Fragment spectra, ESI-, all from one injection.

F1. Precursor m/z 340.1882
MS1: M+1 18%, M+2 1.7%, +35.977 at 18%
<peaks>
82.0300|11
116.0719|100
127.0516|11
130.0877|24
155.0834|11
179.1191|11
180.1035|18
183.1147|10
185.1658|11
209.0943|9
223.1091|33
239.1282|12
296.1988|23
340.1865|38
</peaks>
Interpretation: Composition C16H26N3O5-; not identified further. Estimated probability 0.99. Retention 166 s. Collision energy 77.
Peak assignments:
- m/z 82.0300 C4H4NO-
- m/z 116.0719 C5H10NO2-
- m/z 127.0516 C5H7N2O2-
- m/z 130.0877 C6H12NO2-
- m/z 155.0834 C7H11N2O2- (C9H15NO3 lost)
- m/z 179.1191 C10H15N2O- (C6H11NO4 lost)
- m/z 180.1035 C10H14NO2- (C6H12N2O3 lost)
- m/z 183.1147 C9H15N2O2- (C7H11NO3 lost)
- m/z 185.1658 C10H21N2O- (C6H5NO4 lost)
- m/z 209.0943 C10H13N2O3- (C6H13NO2 lost)
- m/z 223.1091 C11H15N2O3- (C5H11NO2 lost)
- m/z 239.1282 C13H19O4- (C3H7N3O lost)
- m/z 296.1988 C15H26N3O3- (CO2 lost)
- m/z 340.1865 precursor

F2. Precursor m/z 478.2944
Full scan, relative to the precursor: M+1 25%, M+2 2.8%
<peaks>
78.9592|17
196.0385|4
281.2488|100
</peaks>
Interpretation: lysophosphatidylethanolamine; LPE 18:1; C23H46NO7P; [M-H]-. Retention 96 s. Collision energy 77.
Peak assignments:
- m/z 78.9592 O3P-
- m/z 196.0385 C5H11NO5P-
- m/z 281.2488 C18H33O2- (C5H12NO5P lost)

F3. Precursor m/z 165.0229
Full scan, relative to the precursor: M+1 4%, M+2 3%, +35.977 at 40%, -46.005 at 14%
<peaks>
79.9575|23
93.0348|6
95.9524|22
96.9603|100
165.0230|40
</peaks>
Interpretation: Composition C5H9O4S-; not identified further. Likely class: Organic sulfuric acids and derivatives. Estimated probability 1.00. Retention 94 s. Collision energy 77.
Peak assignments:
- m/z 96.9603 HO4S- (C5H8 lost)
- m/z 165.0230 precursor

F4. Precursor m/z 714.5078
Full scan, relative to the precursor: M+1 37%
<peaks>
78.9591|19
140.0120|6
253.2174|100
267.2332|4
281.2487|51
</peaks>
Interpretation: [M-H]- of PE 16:1_18:1, C39H74NO8P (rule-based lipid annotation). Retention 94 s. Collision energy 77.
Peak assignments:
- m/z 78.9591 O3P-
- m/z 140.0120 C2H7NO4P-
- m/z 253.2174 C16H29O2-
- m/z 267.2332 C17H31O2-
- m/z 281.2487 C18H33O2-

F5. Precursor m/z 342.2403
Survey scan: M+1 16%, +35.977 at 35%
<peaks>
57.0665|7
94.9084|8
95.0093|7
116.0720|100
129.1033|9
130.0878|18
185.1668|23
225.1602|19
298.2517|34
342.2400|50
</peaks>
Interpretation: Likely formula C17H33N3O4 ([M-H]-, ion C17H32N3O4-). Estimated probability 0.99. Retention 116 s. Collision energy 77.
Peak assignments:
- m/z 116.0720 C5H10NO2-
- m/z 129.1033 C6H13N2O-
- m/z 130.0878 C6H12NO2-
- m/z 185.1668 C10H21N2O- (C7H11NO3 lost)
- m/z 225.1602 C12H21N2O2- (C5H11NO2 lost)
- m/z 342.2400 precursor

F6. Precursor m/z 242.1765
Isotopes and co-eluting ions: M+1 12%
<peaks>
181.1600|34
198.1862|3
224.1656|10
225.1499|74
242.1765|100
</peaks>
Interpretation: Likely formula C13H25NO3 ([M-H]-, ion C13H24NO3-). Likely class: Fatty Acyls. Estimated probability 1.00. Retention 96 s. Collision energy 77.
Ranked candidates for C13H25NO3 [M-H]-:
- 13-amino-13-oxotridecanoic acid, NC(=O)CCCCCCCCCCCC(=O)O (in silico), p=17%
- none of these, p=83%
Peak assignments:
- m/z 181.1600 C12H21O- (CH3NO2 lost)
- m/z 198.1862 C12H24NO- (CO2 lost)
- m/z 224.1656 C13H22NO2- (H2O lost)
- m/z 225.1499 C13H21O3- (NH3 lost)
- m/z 242.1765 precursor

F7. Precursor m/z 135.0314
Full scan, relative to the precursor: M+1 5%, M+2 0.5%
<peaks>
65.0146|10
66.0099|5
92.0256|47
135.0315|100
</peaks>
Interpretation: Composition C5H3N4O-; not identified further. Likely class: Imidazopyrimidines. Estimated probability 1.00. Retention 168 s. Collision energy 77.
Peak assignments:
- m/z 65.0146 C3HN2- (C2H2N2O lost)
- m/z 92.0256 C4H2N3- (HNCO lost)
- m/z 135.0315 precursor

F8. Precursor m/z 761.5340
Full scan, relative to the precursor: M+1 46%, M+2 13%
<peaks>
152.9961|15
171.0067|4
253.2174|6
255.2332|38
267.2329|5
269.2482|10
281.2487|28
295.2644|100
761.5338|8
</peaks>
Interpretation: Level 3: PG 16:0_19:1 | C41H79O10P | [M-H]-. Retention 93 s. Collision energy 77.
Peak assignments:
- m/z 152.9961 C3H6O5P-
- m/z 171.0067 C3H8O6P-
- m/z 253.2174 C16H29O2-
- m/z 255.2332 C16H31O2-
- m/z 267.2329 C17H31O2-
- m/z 269.2482 C17H33O2-
- m/z 281.2487 C18H33O2-
- m/z 295.2644 C19H35O2-
- m/z 761.5338 precursor

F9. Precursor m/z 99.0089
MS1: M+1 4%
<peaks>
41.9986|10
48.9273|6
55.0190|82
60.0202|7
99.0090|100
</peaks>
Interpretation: Likely formula C4H4O3 ([M-H]-, ion C4H3O3-). Estimated probability 0.96. Retention 200 s. Collision energy 77.
Ranked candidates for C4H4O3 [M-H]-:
- Succinic anhydride, O=C1CCC(=O)O1, p=34%
- none of these, p=66%
Peak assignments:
- m/z 55.0190 C3H3O- (CO2 lost)
- m/z 99.0090 precursor

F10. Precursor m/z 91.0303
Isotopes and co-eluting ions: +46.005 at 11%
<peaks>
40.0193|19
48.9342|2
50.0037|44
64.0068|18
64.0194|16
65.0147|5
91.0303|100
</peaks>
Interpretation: Composition C5H3N2-; not identified further. Estimated probability 1.00. Retention 92 s. Collision energy 77.
Peak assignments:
- m/z 50.0037 C3N- (C2H3N lost)
- m/z 64.0068 C3N2-•
- m/z 64.0194 C4H2N- (HCN lost)
- m/z 65.0147 C3HN2- (C2H2 lost)
- m/z 91.0303 precursor

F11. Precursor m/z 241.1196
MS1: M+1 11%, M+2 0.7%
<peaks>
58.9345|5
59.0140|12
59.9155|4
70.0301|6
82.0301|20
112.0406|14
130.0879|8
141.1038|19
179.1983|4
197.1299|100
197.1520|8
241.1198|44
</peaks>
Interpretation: Likely formula C11H18N2O4 ([M-H]-, ion C11H17N2O4-). Likely class: Carboxylic acids and derivatives. Estimated probability 0.97. Retention 226 s. Collision energy 77.
Ranked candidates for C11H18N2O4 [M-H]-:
- Pyroglutamylleucine, CC(C)CC(NC(=O)C1CCC(=O)N1)C(=O)O, p=41%
- PyroglutamylIsoleucine, CCC(C)C(NC(=O)C1CCC(=O)N1)C(=O)O, p=28%
- 2-[(5-oxopyrrolidine-2-carbonyl)amino]hexanoic acid, CCCCC(NC(=O)C1CCC(=O)N1)C(=O)O, p=5%
- none of these, p=26%
Peak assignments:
- m/z 59.0140 C2H3O2- (C9H14N2O2 lost)
- m/z 70.0301 C3H4NO- (C8H13NO3 lost)
- m/z 82.0301 C4H4NO- (C7H13NO3 lost)
- m/z 112.0406 C5H6NO2- (C6H11NO2 lost)
- m/z 130.0879 C6H12NO2- (C5H5NO2 lost)
- m/z 141.1038 C7H13N2O- (C4H4O3 lost)
- m/z 197.1299 C10H17N2O2- (CO2 lost)
- m/z 241.1198 precursor

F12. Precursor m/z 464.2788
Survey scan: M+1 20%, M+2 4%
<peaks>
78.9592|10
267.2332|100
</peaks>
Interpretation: Lipid: LPE 17:1 (C22H44NO7P, [M-H]-). The chain is known only by its carbons and double bonds. Retention 97 s. Collision energy 77.
Peak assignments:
- m/z 78.9592 O3P-
- m/z 267.2332 C17H31O2- (C5H12NO5P lost)

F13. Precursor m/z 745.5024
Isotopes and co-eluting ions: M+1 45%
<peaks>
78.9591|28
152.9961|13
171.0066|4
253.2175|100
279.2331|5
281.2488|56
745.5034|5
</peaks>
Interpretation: [M-H]- of PG 16:1_18:1, C40H75O10P (rule-based lipid annotation). Retention 92 s. Collision energy 77.
Peak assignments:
- m/z 78.9591 O3P-
- m/z 152.9961 C3H6O5P-
- m/z 171.0066 C3H8O6P-
- m/z 253.2175 C16H29O2-
- m/z 279.2331 C18H31O2-
- m/z 281.2488 C18H33O2-
- m/z 745.5034 precursor

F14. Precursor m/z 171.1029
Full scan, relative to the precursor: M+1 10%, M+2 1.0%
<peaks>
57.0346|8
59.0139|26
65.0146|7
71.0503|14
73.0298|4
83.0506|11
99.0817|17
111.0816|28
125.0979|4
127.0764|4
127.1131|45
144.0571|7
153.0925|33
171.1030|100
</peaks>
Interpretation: Composition C9H15O3-; not identified further. Estimated probability 1.00. Retention 96 s. Collision energy 77.
Peak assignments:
- m/z 57.0346 C3H5O- (C6H10O2 lost)
- m/z 59.0139 C2H3O2- (C7H12O lost)
- m/z 71.0503 C4H7O- (C5H8O2 lost)
- m/z 73.0298 C3H5O2- (C6H10O lost)
- m/z 83.0506 C5H7O- (C4H8O2 lost)
- m/z 99.0817 C6H11O- (C3H4O2 lost)
- m/z 111.0816 C7H11O- (C2H4O2 lost)
- m/z 125.0979 C8H13O- (CH2O2 lost)
- m/z 127.0764 C7H11O2- (C2H4O lost)
- m/z 127.1131 C8H15O- (CO2 lost)
- m/z 153.0925 C9H13O2- (H2O lost)
- m/z 171.1030 precursor

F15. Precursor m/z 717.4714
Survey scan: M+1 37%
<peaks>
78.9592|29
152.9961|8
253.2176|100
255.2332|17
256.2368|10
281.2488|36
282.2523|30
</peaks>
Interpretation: [M-H]- of PG 16:1_16:1, C38H71O10P (rule-based lipid annotation). Retention 93 s. Collision energy 77.
Peak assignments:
- m/z 78.9592 O3P-
- m/z 152.9961 C3H6O5P-
- m/z 253.2176 C16H29O2-
- m/z 255.2332 C16H31O2-
- m/z 281.2488 C18H33O2-

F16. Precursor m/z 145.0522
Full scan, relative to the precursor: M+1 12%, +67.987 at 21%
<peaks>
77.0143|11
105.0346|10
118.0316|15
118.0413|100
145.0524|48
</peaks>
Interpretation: Likely formula C7H6N4 ([M-H]-, ion C7H5N4-). Estimated probability 0.92. Retention 196 s. Collision energy 77.
Ranked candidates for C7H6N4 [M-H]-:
- 2-(1H-pyrazol-5-yl)pyrazine, c1cnc(-c2ccn[nH]2)cn1, p=14%
- none of these, p=86%
Peak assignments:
- m/z 77.0143 C4HN2- (C3H4N2 lost)
- m/z 118.0413 C6H4N3- (HCN lost)
- m/z 145.0524 precursor

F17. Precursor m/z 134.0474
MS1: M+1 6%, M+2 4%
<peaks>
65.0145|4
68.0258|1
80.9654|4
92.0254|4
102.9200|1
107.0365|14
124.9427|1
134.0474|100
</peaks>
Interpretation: C5H5N5, seen as [M-H]-; assigned to Adenine, Nc1nc[nH]c2ncnc1-2. Estimated probability 0.92. Retention 137 s. Collision energy 77.
Ranked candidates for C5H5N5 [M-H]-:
- Adenine, Nc1nc[nH]c2ncnc1-2, p=92%
- none of these, p=8%
Peak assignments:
- m/z 65.0145 C3HN2- (C2H3N3 lost)
- m/z 92.0254 C4H2N3- (CH2N2 lost)
- m/z 107.0365 C4H3N4- (HCN lost)
- m/z 134.0474 precursor

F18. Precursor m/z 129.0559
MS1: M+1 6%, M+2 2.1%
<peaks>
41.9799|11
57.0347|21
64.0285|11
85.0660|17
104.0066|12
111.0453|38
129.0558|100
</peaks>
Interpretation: Likely formula C6H10O3 ([M-H]-, ion C6H9O3-). Estimated probability 0.91. Retention 198 s. Collision energy 77.
Ranked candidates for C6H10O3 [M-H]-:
- 6-Oxohexanoic acid, O=CCCCCC(=O)O, p=8%
- 4-keto-n-caproic acid, CCC(=O)CCC(=O)O, p=5%
- 2-methyl-4-oxopentanoic acid, CC(=O)CC(C)C(=O)O, p=3%
- none of these, p=84%
Peak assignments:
- m/z 57.0347 C3H5O- (C3H4O2 lost)
- m/z 85.0660 C5H9O- (CO2 lost)
- m/z 111.0453 C6H7O2- (H2O lost)
- m/z 129.0558 precursor

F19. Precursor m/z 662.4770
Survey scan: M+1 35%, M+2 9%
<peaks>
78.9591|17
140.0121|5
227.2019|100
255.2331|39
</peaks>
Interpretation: Level 3: PE 14:0_16:0 | C35H70NO8P | [M-H]-. The spectrum gives chain length, not branching or attachment site. Retention 95 s. Collision energy 77.
Peak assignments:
- m/z 78.9591 O3P-
- m/z 140.0121 C2H7NO4P-
- m/z 227.2019 C14H27O2-
- m/z 255.2331 C16H31O2-

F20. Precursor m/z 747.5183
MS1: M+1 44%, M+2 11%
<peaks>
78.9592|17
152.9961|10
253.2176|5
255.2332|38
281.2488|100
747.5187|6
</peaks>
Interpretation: Lipid: PG 16:0_18:1 (C40H77O10P, [M-H]-). Retention 93 s. Collision energy 77.
Peak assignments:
- m/z 78.9592 O3P-
- m/z 152.9961 C3H6O5P-
- m/z 253.2176 C16H29O2-
- m/z 255.2332 C16H31O2-
- m/z 281.2488 C18H33O2-
- m/z 747.5187 precursor

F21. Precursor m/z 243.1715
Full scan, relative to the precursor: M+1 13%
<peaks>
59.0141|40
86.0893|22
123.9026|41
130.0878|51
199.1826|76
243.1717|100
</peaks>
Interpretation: Likely formula C12H24N2O3 ([M-H]-, ion C12H23N2O3-). Likely class: Carboxylic acids and derivatives. Estimated probability 0.99. Retention 141 s. Collision energy 77.
Ranked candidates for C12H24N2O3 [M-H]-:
- H-Leu-Ile-OH, CCC(C)C(NC(=O)C(N)CC(C)C)C(=O)O, p=5%
- N-(6-aminohexanoyl)-6-aminohexanoic acid, NCCCCCC(=O)NCCCCCC(=O)O, p=5%
- H-Ile-Leu-OH, CCC(C)C(N)C(=O)NC(CC(C)C)C(=O)O, p=4%
- Leucylleucine, CC(C)CC(N)C(=O)NC(CC(C)C)C(=O)O, p=4%
- Isoleucylisoleucine, CCC(C)C(N)C(=O)NC(C(=O)O)C(C)CC, p=3%
- none of these, p=79%
Peak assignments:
- m/z 59.0141 C2H3O2- (C10H20N2O lost)
- m/z 130.0878 C6H12NO2- (C6H11NO lost)
- m/z 199.1826 C11H23N2O- (CO2 lost)
- m/z 243.1717 precursor

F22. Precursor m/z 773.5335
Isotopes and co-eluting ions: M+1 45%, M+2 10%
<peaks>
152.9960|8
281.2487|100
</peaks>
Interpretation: Fragments are those of a phosphatidylglycerol (or its isomer BMP). Mass fits PG 18:1_18:1, C42H79O10P, as [M-H]-. Retention 94 s. Collision energy 77.
Peak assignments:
- m/z 152.9960 C3H6O5P-
- m/z 281.2487 C18H33O2-

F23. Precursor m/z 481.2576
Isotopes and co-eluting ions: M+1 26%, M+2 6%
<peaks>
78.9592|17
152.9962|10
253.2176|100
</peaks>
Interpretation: Lipid: LPG 16:1 (C22H43O9P, [M-H]-). Retention 96 s. Collision energy 77.
Peak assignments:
- m/z 78.9592 O3P-
- m/z 152.9962 C3H6O5P-
- m/z 253.2176 C16H29O2-

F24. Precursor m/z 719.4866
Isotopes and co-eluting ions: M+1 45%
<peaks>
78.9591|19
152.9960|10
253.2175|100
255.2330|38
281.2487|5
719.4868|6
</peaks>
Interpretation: PG 16:0_16:1, C38H73O10P, [M-H]-; phosphatidylglycerol (or its isomer BMP) by its class-specific fragments. Retention 95 s. Collision energy 77.
Peak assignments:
- m/z 78.9591 O3P-
- m/z 152.9960 C3H6O5P-
- m/z 253.2175 C16H29O2-
- m/z 255.2330 C16H31O2-
- m/z 281.2487 C18H33O2-
- m/z 719.4868 precursor

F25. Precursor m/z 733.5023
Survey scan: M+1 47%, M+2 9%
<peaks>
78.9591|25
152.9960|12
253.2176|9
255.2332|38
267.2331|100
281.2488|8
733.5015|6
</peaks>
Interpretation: Lipid: PG 16:0_17:1 (C39H75O10P, [M-H]-). Retention 94 s. Collision energy 77.
Peak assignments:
- m/z 78.9591 O3P-
- m/z 152.9960 C3H6O5P-
- m/z 253.2176 C16H29O2-
- m/z 255.2332 C16H31O2-
- m/z 267.2331 C17H31O2-
- m/z 281.2488 C18H33O2-
- m/z 733.5015 precursor

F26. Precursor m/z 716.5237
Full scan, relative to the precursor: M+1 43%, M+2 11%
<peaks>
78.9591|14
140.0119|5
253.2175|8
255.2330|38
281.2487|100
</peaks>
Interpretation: Head-group and chain ions give phosphatidylethanolamine: PE 16:0_18:1, C39H76NO8P, [M-H]-. Retention 96 s. Collision energy 77.
Peak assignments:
- m/z 78.9591 O3P-
- m/z 140.0119 C2H7NO4P-
- m/z 253.2175 C16H29O2-
- m/z 255.2330 C16H31O2-
- m/z 281.2487 C18H33O2-

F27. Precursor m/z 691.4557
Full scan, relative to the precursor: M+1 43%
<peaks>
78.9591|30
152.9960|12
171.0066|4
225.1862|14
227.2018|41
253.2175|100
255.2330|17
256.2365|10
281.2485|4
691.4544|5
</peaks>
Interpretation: Lipid: PG 30:1 (C36H69O10P, [M-H]-). Retention 94 s. Collision energy 77.
Peak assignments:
- m/z 78.9591 O3P-
- m/z 152.9960 C3H6O5P-
- m/z 171.0066 C3H8O6P-
- m/z 225.1862 C14H25O2-
- m/z 227.2018 C14H27O2-
- m/z 253.2175 C16H29O2-
- m/z 255.2330 C16H31O2-
- m/z 281.2485 C18H33O2-
- m/z 691.4544 precursor

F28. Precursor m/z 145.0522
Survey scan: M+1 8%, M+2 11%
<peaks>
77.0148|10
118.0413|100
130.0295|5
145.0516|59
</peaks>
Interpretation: Likely formula C7H6N4 ([M-H]-, ion C7H5N4-). Estimated probability 0.91. Retention 144 s. Collision energy 77.
Peak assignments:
- m/z 77.0148 C4HN2- (C3H4N2 lost)
- m/z 118.0413 C6H4N3- (HCN lost)
- m/z 145.0516 precursor

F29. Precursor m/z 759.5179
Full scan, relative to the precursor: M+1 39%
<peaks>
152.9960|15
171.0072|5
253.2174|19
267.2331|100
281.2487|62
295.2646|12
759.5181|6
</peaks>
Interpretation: PG 17:1_18:1, C41H77O10P, [M-H]-; phosphatidylglycerol (or its isomer BMP) by its class-specific fragments. Retention 94 s. Collision energy 77.
Peak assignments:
- m/z 152.9960 C3H6O5P-
- m/z 171.0072 C3H8O6P-
- m/z 253.2174 C16H29O2-
- m/z 267.2331 C17H31O2-
- m/z 281.2487 C18H33O2-
- m/z 295.2646 C19H35O2-
- m/z 759.5181 precursor

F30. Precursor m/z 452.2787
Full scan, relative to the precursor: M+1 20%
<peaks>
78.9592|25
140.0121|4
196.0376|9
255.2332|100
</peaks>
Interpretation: [M-H]- of LPE 16:0, C21H44NO7P (rule-based lipid annotation). Retention 104 s. Collision energy 77.
Peak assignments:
- m/z 78.9592 O3P-
- m/z 140.0121 C2H7NO4P-
- m/z 196.0376 C5H11NO5P-
- m/z 255.2332 C16H31O2- (C5H12NO5P lost)

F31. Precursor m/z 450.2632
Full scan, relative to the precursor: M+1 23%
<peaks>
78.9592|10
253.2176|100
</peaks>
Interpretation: lysophosphatidylethanolamine; LPE 16:1; C21H42NO7P; [M-H]-. Retention 97 s. Collision energy 77.
Peak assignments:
- m/z 78.9592 O3P-
- m/z 253.2176 C16H29O2- (C5H12NO5P lost)

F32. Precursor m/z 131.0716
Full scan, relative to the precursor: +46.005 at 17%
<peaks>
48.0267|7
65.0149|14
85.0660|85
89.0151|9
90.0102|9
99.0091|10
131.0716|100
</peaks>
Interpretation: Composition C6H11O3-; not identified further. Estimated probability 1.00. Retention 146 s. Collision energy 77.
Peak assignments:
- m/z 85.0660 C5H9O- (CH2O2 lost)
- m/z 131.0716 precursor

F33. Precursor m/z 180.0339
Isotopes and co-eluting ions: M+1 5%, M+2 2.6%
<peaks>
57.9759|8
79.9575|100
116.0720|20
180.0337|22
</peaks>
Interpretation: Likely formula C5H11NO4S ([M-H]-, ion C5H10NO4S-). Estimated probability 0.98. Retention 106 s. Collision energy 77.
Ranked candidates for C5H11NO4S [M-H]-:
- diethylamino(oxo)methanesulfonic acid, CCN(CC)C(=O)S(=O)(=O)O, p=16%
- CC(C)C(N)C(=O)S(=O)(=O)O (in silico), p=8%
- Acamprosate, CC(=O)NCCCS(=O)(=O)O, p=7%
- none of these, p=69%
Peak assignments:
- m/z 57.9759 CNS- (C4H10O4 lost)
- m/z 116.0720 C5H10NO2- (O2S lost)
- m/z 180.0337 precursor

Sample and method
Instrument: Thermo Orbitrap Exploris 240
Preparation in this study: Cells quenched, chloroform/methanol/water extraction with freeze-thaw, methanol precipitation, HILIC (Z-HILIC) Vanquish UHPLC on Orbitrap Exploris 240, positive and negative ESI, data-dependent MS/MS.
Run type: pooled QC
Sample: material: Bacterial cells
Data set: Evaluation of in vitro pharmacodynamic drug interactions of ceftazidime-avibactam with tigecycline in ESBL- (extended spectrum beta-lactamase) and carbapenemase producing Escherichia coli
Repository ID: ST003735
